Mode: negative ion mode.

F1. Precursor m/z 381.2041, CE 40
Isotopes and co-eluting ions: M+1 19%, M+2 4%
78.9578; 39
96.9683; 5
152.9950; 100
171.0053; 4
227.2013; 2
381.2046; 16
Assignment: Composition C17H34O7P-; not identified further. Likely class: Glycerophospholipids. It comes off at 519 s.
Peak assignments: 381.2046: precursor | 152.9950: C3H6O5P- | 96.9683: H2O4P- | 78.9578: O3P-

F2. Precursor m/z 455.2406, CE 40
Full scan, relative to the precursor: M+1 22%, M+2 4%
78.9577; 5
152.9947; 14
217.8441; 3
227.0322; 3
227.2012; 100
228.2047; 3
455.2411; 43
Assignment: Fragments are those of a lysophosphatidylglycerol. Mass fits LPG 14:0, C20H41O9P, as [M-H]-. It comes off at 518 s.
Peak assignments: 455.2411: precursor | 227.2012: C14H27O2- | 152.9947: C3H6O5P- | 78.9577: O3P-

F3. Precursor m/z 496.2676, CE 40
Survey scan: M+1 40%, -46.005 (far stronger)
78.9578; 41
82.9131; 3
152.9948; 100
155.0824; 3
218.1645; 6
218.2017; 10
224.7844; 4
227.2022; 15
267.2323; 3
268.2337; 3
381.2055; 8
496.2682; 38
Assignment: Composition C22H43NO9P-; not identified further. Likely class: Glycerophospholipids. It comes off at 513 s.
Peak assignments: 496.2682: precursor | 227.2022: C14H27O2- | 152.9948: C3H6O5P- | 78.9578: O3P-

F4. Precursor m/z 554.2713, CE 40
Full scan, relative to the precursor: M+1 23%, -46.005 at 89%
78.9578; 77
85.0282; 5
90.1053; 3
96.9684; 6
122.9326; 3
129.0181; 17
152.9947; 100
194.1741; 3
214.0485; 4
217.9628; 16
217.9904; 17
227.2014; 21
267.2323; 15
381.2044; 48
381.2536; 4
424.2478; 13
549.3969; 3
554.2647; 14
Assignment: Composition C24H45NO11P-; not identified further. Likely class: Glycerophospholipids. It comes off at 519 s.
Peak assignments: 554.2647: precursor | 424.2478: C19H39NO7P- | 381.2536: C22H38O3P- | 381.2044: C17H34O7P- | 267.2323: C17H31O2- | 227.2014: C14H27O2- | 152.9947: C3H6O5P- | 129.0181: C5H5O4- | 96.9684: H2O4P- | 85.0282: C4H5O2- | 78.9578: O3P-

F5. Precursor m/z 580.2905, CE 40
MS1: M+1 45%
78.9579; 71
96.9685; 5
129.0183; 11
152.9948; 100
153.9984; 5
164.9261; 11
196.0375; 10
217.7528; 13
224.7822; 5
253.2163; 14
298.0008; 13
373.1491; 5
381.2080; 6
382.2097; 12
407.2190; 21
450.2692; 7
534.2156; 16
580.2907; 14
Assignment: C26H47NO11P-; most likely C26H48NO11P as [M-H]-. No structure assigned. Likely class: Glycerophospholipids. It comes off at 517 s.
Peak assignments: 580.2907: precursor | 407.2190: C19H36O7P- | 381.2080: C24H29O4- | 253.2163: C16H29O2- | 196.0375: C5H11NO5P- | 152.9948: C3H6O5P- | 129.0183: C5H5O4- | 96.9685: H2O4P- | 78.9579: O3P-

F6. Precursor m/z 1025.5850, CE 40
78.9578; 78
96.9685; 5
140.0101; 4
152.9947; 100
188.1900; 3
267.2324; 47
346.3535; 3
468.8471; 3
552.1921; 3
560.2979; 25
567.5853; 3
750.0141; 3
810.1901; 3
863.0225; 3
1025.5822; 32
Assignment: No annotation. It comes off at 520 s.

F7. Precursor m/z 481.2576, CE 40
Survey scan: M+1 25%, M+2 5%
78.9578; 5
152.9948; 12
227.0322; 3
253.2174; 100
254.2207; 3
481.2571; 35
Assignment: LPG 16:1, C22H43O9P, [M-H]-; lysophosphatidylglycerol by its class-specific fragments. It comes off at 523 s.
Peak assignments: 481.2571: precursor | 253.2174: C16H29O2- | 152.9948: C3H6O5P- | 78.9578: O3P-

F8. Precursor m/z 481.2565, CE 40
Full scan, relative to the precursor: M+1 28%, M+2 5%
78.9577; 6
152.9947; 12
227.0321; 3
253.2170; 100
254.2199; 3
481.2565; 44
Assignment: Level 3: LPG 16:1 | C22H43O9P | [M-H]-. It comes off at 524 s.
Peak assignments: 481.2565: precursor | 253.2170: C16H29O2- | 152.9947: C3H6O5P- | 78.9577: O3P-

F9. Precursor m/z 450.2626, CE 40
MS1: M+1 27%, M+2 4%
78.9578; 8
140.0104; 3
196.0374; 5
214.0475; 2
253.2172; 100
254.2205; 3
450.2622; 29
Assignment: Level 3: LPE 16:1 | C21H42NO7P | [M-H]-. The chain is known only by its carbons and double bonds. It comes off at 516 s.
Peak assignments: 450.2622: precursor | 253.2172: C16H29O2- | 196.0374: C5H11NO5P- | 78.9578: O3P-

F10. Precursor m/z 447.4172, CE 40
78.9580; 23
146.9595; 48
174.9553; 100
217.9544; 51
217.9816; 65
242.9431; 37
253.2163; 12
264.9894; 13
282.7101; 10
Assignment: No confident match or formula. It comes off at 524 s.

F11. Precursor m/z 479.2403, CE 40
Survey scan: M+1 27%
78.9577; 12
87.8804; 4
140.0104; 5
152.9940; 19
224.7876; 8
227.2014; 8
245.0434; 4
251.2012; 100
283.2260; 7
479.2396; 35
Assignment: LPG 16:2, C22H41O9P, [M-H]-; lysophosphatidylglycerol by its class-specific fragments. It comes off at 514 s.
Peak assignments: 479.2396: precursor | 283.2260: C17H31O3- | 251.2012: C16H27O2- | 227.2014: C14H27O2- | 152.9940: C3H6O5P- | 78.9577: O3P-

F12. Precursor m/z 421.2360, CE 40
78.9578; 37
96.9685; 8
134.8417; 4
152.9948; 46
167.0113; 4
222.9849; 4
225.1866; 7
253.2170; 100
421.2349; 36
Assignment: C20H38O7P-; most likely C20H39O7P as [M-H]-. No structure assigned. Likely class: Glycerophospholipids. It comes off at 512 s.
Structure candidates for C20H39O7P [M-H]-, most likely first: CCCCCCC=CCCCCCCCC(=O)OCC(O)COP(=O)(O)OC (in silico) 0.17 | CCCCCCC=CCCCCCCCC(=O)OC(CO)COP(=O)(O)OC (in silico) 0.04 | not listed 0.79
Peak assignments: 421.2349: precursor | 253.2170: C16H29O2- | 225.1866: C14H25O2- | 167.0113: C4H8O5P- | 152.9948: C3H6O5P- | 96.9685: H2O4P- | 78.9578: O3P-

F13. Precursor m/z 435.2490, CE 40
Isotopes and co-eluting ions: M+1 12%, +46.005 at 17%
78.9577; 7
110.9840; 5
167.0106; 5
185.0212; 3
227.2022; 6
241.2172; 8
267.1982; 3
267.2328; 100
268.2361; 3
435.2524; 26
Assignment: Lipid LPA 18:1 (C21H41O7P, [M-H]-); chains and positions are not fixed. It comes off at 517 s.
Peak assignments: 435.2524: precursor | 267.2328: C17H31O2- | 241.2172: C15H29O2- | 227.2022: C14H27O2- | 167.0106: C4H8O5P- | 110.9840: CH4O4P- | 78.9577: O3P-

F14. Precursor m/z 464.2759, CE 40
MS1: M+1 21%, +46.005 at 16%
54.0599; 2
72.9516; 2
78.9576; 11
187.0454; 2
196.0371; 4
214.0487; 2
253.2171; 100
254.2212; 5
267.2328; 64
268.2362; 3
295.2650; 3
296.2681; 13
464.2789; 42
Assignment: [M-H]- of LPE 17:1, C22H44NO7P (rule-based lipid annotation). Double-bond position and branching are not determined. It comes off at 512 s.
Peak assignments: 464.2789: precursor | 267.2328: C17H31O2- | 253.2171: C16H29O2- | 196.0371: C5H11NO5P- | 78.9576: O3P-

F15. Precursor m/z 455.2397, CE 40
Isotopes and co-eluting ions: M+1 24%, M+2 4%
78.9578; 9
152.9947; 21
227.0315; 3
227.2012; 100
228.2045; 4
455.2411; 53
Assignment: LPG 14:0, C20H41O9P, [M-H]-; lysophosphatidylglycerol by its class-specific fragments. It comes off at 520 s.
Peak assignments: 455.2411: precursor | 227.2012: C14H27O2- | 152.9947: C3H6O5P- | 78.9578: O3P-

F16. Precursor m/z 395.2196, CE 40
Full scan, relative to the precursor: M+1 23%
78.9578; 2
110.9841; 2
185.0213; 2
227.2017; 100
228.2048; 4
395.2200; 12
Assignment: C18H36O7P-; most likely C18H37O7P as [M-H]-. No structure assigned. Likely class: Glycerophospholipids. It comes off at 523 s.
Structure candidates for C18H37O7P [M-H]-, most likely first: CCCCCCCCCCCCCC(=O)OCC(O)COP(=O)(O)OC (in silico) 0.14 | (2-methoxy-3-phosphonooxypropyl) tetradecanoate, CCCCCCCCCCCCCC(=O)OCC(COP(=O)(O)O)OC 0.05 | CCCCCCCCCCCCCC(=O)OC(CO)COP(=O)(O)OC (in silico) 0.04 | not listed 0.77
Peak assignments: 395.2200: precursor | 227.2017: C14H27O2-

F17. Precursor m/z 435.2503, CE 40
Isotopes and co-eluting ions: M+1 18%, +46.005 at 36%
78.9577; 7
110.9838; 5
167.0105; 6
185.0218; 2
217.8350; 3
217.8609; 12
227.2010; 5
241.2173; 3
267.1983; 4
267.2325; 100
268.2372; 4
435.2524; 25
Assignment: Lipid LPA 18:1 (C21H41O7P, [M-H]-); chains and positions are not fixed. It comes off at 517 s.
Peak assignments: 435.2524: precursor | 267.2325: C17H31O2- | 227.2010: C14H27O2- | 167.0105: C4H8O5P- | 110.9838: CH4O4P- | 78.9577: O3P-

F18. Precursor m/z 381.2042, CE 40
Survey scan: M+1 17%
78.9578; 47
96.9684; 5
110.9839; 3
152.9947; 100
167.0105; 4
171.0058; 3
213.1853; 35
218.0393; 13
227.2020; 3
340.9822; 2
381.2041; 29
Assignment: Composition C17H34O7P-; not identified further. Likely class: Glycerophospholipids. It comes off at 512 s.
Peak assignments: 381.2041: precursor | 213.1853: C13H25O2- | 167.0105: C4H8O5P- | 152.9947: C3H6O5P- | 96.9684: H2O4P- | 78.9578: O3P-

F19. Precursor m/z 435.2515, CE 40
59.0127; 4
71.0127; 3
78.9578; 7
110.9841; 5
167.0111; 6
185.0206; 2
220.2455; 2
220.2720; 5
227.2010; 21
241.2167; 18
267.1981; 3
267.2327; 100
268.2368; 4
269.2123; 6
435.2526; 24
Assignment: C21H40O7P-; most likely C21H41O7P as [M-H]-. No structure assigned. Likely class: Glycerophospholipids. It comes off at 514 s.
Structure candidates for C21H41O7P [M-H]-, most likely first: CCCCCCCC=CCCCCCCCC(=O)OCC(O)COP(=O)(O)OC (in silico) 0.15 | not listed 0.85
Peak assignments: 435.2526: precursor | 269.2123: C16H29O3- | 267.2327: C17H31O2- | 241.2167: C15H29O2- | 227.2010: C14H27O2- | 167.0111: C4H8O5P- | 110.9841: CH4O4P- | 78.9578: O3P- | 59.0127: C2H3O2-

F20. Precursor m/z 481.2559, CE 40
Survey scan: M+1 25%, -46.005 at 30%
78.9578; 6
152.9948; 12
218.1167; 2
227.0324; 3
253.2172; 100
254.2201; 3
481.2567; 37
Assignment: Level 3: LPG 16:1 | C22H43O9P | [M-H]-. It comes off at 519 s.
Peak assignments: 481.2567: precursor | 253.2172: C16H29O2- | 152.9948: C3H6O5P- | 78.9578: O3P-

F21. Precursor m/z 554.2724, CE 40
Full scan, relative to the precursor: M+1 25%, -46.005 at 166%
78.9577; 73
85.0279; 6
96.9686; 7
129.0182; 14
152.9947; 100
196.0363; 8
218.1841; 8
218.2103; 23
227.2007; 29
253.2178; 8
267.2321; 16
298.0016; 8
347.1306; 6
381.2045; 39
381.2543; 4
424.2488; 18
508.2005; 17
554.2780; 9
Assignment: Composition C24H45NO11P-; not identified further. Likely class: Glycerophospholipids. It comes off at 513 s.
Peak assignments: 381.2543: C22H38O3P- | 381.2045: C17H34O7P- | 267.2321: C17H31O2- | 253.2178: C16H29O2- | 227.2007: C14H27O2- | 218.2103: C12H28NO2- | 196.0363: C5H11NO5P- | 152.9947: C3H6O5P- | 129.0182: C5H5O4- | 96.9686: H2O4P- | 85.0279: C4H5O2- | 78.9577: O3P-

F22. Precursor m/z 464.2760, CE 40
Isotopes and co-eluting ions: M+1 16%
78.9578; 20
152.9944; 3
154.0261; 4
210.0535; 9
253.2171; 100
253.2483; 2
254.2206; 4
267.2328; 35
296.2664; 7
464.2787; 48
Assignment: [M-H]- of LPE 17:1, C22H44NO7P (rule-based lipid annotation). It comes off at 523 s.
Peak assignments: 464.2787: precursor | 267.2328: C17H31O2- | 253.2171: C16H29O2- | 78.9578: O3P-

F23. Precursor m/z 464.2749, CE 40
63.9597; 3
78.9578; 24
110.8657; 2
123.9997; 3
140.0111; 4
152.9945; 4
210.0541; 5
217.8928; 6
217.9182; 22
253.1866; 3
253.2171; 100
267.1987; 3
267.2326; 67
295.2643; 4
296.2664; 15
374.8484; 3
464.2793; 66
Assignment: LPE 17:1, C22H44NO7P, [M-H]-; lysophosphatidylethanolamine by its class-specific fragments. Double-bond position and branching are not determined. It comes off at 521 s.
Peak assignments: 464.2793: precursor | 267.2326: C17H31O2- | 253.2171: C16H29O2- | 152.9945: C3H6O5P- | 78.9578: O3P-

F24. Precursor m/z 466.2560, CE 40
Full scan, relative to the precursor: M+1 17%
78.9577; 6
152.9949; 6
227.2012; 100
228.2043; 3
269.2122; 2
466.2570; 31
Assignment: C21H41NO8P-; most likely C21H42NO8P as [M-H]-. No structure assigned. Likely class: Glycerophospholipids. It comes off at 520 s.
Peak assignments: 466.2570: precursor | 227.2012: C14H27O2- | 152.9949: C3H6O5P- | 78.9577: O3P-

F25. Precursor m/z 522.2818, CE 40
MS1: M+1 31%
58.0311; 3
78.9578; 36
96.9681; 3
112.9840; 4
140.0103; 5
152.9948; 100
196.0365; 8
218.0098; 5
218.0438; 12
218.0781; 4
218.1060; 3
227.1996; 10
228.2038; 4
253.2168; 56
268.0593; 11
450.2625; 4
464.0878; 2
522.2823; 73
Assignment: Lipid LPS 18:1 (C24H46NO9P, [M-H]-); chains and positions are not fixed. It comes off at 519 s.
Peak assignments: 522.2823: precursor | 450.2625: C21H41NO7P- (loss of C3H4O2) | 253.2168: C16H29O2- | 227.1996: C14H27O2- | 196.0365: C5H11NO5P- | 152.9948: C3H6O5P- | 140.0103: C2H7NO4P- | 78.9578: O3P-

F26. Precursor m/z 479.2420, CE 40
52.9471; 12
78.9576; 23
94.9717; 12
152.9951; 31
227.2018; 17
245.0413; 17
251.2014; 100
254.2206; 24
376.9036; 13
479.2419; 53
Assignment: [M-H]- of LPG 16:2, C22H41O9P (rule-based lipid annotation). Double-bond position and branching are not determined. It comes off at 518 s.
Peak assignments: 479.2419: precursor | 251.2014: C16H27O2- | 245.0413: C6H14O8P- | 227.2018: C14H27O2- | 152.9951: C3H6O5P- | 78.9576: O3P-

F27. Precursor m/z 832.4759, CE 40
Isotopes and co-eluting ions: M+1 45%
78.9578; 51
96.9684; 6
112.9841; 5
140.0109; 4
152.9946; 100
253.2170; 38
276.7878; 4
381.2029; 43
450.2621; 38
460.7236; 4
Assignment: Unassigned. It comes off at 517 s.

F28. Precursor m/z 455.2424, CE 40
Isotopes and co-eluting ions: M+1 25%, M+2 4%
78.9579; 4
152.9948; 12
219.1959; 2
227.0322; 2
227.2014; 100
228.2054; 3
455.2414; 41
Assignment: LPG 14:0, C20H41O9P, [M-H]-; lysophosphatidylglycerol by its class-specific fragments. Branching and the place of the chain on the backbone are not determined. It comes off at 515 s.
Peak assignments: 455.2414: precursor | 227.2014: C14H27O2- | 152.9948: C3H6O5P- | 78.9579: O3P-

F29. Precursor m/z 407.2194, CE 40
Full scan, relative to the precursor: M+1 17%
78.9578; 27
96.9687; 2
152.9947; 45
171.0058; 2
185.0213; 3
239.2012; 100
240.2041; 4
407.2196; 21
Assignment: Composition C19H36O7P-; not identified further. Likely class: Glycerophospholipids. It comes off at 524 s.
Peak assignments: 407.2196: precursor | 239.2012: C15H27O2- | 152.9947: C3H6O5P- | 78.9578: O3P-

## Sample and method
Organism or sample type: Edwardsiella tarda
Mass spectrometer: Agilent 6470A
Medium: M9 minimal medium
Treatment: control (no arginine)
Material: Bacterial cells
Time: 5 h
Strain: ATCC 15947
This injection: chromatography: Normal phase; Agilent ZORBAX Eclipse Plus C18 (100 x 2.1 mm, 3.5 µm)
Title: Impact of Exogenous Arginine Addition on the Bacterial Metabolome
